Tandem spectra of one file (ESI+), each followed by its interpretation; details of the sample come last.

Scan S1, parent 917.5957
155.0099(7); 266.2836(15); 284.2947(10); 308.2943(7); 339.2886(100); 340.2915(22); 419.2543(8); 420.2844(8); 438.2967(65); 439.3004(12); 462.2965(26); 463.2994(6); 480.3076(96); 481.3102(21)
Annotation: Unassigned. RT 366 s.

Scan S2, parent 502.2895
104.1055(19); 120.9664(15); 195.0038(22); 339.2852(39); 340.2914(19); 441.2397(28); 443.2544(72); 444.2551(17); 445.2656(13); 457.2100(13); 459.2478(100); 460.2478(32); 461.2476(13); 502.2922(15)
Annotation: The ion is C23H46NNaO7P+. RT 369 s.
Annotated peaks: 339.2852 C19H40NaO3+; 445.2656 C21H43NaO6P+ (loss of C2H3NO); 459.2478 C21H41NaO7P+ (loss of C2H5N); 502.2922 precursor

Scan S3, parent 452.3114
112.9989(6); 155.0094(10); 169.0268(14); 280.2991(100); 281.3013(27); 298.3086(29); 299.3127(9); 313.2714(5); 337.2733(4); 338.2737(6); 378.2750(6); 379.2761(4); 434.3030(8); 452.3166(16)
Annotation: Ion C22H47NO6P+, likely [M+H]+ of C22H46NO6P; structure open. RT 385 s.
Annotated peaks: 112.9989 CH6O4P+; 155.0094 C3H8O5P+; 280.2991 C19H38N+; 298.3086 C19H40NO+; 313.2714 C19H37O3+; 337.2733 C21H37O3+; 378.2750 C19H41NO4P+ (loss of C3H6O2); 434.3030 C22H45NO5P+ (loss of H2O); 452.3166 precursor

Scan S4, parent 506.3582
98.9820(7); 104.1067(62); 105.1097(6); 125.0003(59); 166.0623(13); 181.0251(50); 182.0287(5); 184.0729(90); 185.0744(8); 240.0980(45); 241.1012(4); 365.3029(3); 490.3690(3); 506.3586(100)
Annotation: [M+H]+ of LPC O-18:2, C26H52NO6P. RT 386 s.
Annotated peaks: 104.1067 C5H14NO+; 125.0003 C2H6O4P+; 166.0623 C5H13NO3P+; 181.0251 C5H10O5P+; 184.0729 C5H15NO4P+; 240.0980 C8H19NO5P+; 506.3586 precursor

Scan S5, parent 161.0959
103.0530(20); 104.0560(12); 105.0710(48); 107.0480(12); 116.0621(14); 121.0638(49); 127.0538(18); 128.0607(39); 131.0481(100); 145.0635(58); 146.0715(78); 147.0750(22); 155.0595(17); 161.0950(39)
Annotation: The ion is C11H13O+. RT 391 s.
Annotated peaks: 103.0530 C8H7+ (loss of C3H6O); 107.0480 C7H7O+ (loss of C4H6); 116.0621 C9H8+•; 121.0638 C8H9O+ (loss of C3H4); 127.0538 C10H7+ (loss of CH6O); 128.0607 C10H8+•; 131.0481 C9H7O+ (loss of C2H6); 145.0635 C10H9O+ (loss of CH4); 146.0715 C10H10O+•; 161.0950 precursor

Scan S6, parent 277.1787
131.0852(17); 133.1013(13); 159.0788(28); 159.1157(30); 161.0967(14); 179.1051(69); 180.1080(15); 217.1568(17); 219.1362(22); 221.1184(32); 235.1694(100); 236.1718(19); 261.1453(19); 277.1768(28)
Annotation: The ion is C17H25O3+. RT 391 s.
Annotated peaks: 131.0852 C10H11+; 133.1013 C10H13+; 159.1157 C12H15+; 179.1051 C11H15O2+ (loss of C6H10O); 217.1568 C15H21O+ (loss of C2H4O2); 219.1362 C14H19O2+ (loss of C3H6O); 235.1694 C15H23O2+ (loss of C2H2O); 277.1768 precursor

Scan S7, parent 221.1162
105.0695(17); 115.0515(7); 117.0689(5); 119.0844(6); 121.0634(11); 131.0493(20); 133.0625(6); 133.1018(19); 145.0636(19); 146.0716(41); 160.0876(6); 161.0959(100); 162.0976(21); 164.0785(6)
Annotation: The ion is C13H17O3+. RT 392 s.
Annotated peaks: 105.0695 C8H9+; 117.0689 C9H9+; 119.0844 C9H11+; 121.0634 C8H9O+; 131.0493 C9H7O+ (loss of C4H10O2); 145.0636 C10H9O+ (loss of C3H8O2); 146.0716 C10H10O+•; 161.0959 C11H13O+ (loss of C2H4O2)

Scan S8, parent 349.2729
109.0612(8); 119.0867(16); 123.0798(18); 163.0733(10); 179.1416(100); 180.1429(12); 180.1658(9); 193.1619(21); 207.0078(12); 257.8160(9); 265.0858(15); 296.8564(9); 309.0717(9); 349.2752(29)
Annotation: The ion is C22H37O3+. RT 436 s.
Annotated peaks: 123.0798 C8H11O+; 179.1416 C12H19O+; 349.2752 precursor

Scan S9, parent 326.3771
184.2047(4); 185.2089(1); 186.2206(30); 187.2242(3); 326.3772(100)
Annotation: [M]+ of C22H48N: Didecyl-dimethylammonium, CCCCCCCCCC[N+](C)(C)CCCCCCCCCC, or an isomer much like it. RT 461 s.
Annotated peaks: 184.2047 C12H26N+; 186.2206 C12H28N+; 326.3772 precursor
Structure candidates for C22H48N [M]+, most likely first: Didecyl-dimethylammonium, CCCCCCCCCC[N+](C)(C)CCCCCCCCCC: 48%; none of these: 52%

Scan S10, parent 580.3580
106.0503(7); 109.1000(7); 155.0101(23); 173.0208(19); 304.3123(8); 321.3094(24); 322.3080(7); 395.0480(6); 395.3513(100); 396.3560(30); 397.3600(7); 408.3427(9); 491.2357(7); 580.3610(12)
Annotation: The ion is C28H55NO9P+. Likely class: Glycerophospholipids. RT 465 s.
Annotated peaks: 106.0503 C3H8NO3+; 109.1000 C8H13+; 155.0101 C3H8O5P+; 173.0208 C3H10O6P+; 322.3080 C21H40NO+; 395.3513 C25H47O3+; 580.3610 precursor

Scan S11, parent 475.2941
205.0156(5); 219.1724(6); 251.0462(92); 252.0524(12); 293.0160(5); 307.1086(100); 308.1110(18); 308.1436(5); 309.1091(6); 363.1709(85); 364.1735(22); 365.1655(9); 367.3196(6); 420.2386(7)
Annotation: Ion C28H44O4P+, likely [M+H]+ of C28H43O4P; structure open. Likely class: Organic phosphoric acids and derivatives. RT 498 s.
Annotated peaks: 219.1724 C15H23O+; 251.0462 C12H12O4P+; 307.1086 C16H20O4P+; 363.1709 C20H28O4P+
Structure candidates for C28H43O4P [M+H]+, most likely first: bis(2,4-ditert-butylphenyl) hydrogen phosphate, CC(C)(C)c1ccc(OP(=O)(O)Oc2ccc(C(C)(C)C)cc2C(C)(C)C)c(C(C)(C)C)c1: 59%; none of these: 41%

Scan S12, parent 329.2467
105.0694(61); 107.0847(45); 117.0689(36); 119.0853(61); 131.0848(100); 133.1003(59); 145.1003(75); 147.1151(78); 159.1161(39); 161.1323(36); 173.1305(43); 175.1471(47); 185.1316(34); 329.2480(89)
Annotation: The ion is C22H33O2+. RT 509 s.
Annotated peaks: 105.0694 C8H9+; 107.0847 C8H11+; 117.0689 C9H9+; 119.0853 C9H11+; 131.0848 C10H11+; 133.1003 C10H13+; 145.1003 C11H13+; 159.1161 C12H15+; 161.1323 C12H17+; 175.1471 C13H19+; 185.1316 C14H17+; 329.2480 precursor

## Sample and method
Species: Homo sapiens
Acquired on: maXis
Preparation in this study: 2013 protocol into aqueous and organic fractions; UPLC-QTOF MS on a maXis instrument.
Sample: method: organic extract, maXis; material: gastrointestinal mucosal biopsy or stool
Study: Human dataset
Accession: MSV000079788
